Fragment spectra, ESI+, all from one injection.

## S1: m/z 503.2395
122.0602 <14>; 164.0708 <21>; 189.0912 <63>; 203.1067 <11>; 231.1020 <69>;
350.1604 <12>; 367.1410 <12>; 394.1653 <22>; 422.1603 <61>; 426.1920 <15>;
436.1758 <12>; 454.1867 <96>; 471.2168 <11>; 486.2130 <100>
C26H35N2O8+; most likely C26H31NO8 as [M+NH4]+. No structure assigned. Eluted at 400 s.
Peak assignments: 122.0602 C7H8NO+; 164.0708 C9H10NO2+; 189.0912 C12H13O2+; 203.1067 C13H15O2+; 231.1020 C14H15O3+; 350.1604 C18H24NO6+; 367.1410 C21H21NO5+•; 394.1653 C23H24NO5+; 422.1603 C24H24NO6+; 426.1920 C24H28NO6+; 436.1758 C25H26NO6+; 454.1867 C25H28NO7+; 486.2130 C26H32NO8+

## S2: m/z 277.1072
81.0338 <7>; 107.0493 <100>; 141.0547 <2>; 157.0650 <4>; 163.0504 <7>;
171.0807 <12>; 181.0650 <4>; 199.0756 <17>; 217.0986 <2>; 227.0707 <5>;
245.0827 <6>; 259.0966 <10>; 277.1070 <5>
Composition C15H17O5+; not identified further. Eluted at 401 s.
Peak assignments: 81.0338 C5H5O+; 107.0493 C7H7O+; 157.0650 C11H9O+; 171.0807 C12H11O+; 181.0650 C13H9O+; 199.0756 C13H11O2+; 227.0707 C14H11O3+; 259.0966 C15H15O4+; 277.1070 precursor

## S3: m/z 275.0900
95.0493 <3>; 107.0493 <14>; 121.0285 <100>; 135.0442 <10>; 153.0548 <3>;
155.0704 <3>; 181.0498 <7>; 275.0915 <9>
Unknown. Eluted at 399 s.

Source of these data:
Source given for the study: environmental samples
Acquired on: Q Exactive
Run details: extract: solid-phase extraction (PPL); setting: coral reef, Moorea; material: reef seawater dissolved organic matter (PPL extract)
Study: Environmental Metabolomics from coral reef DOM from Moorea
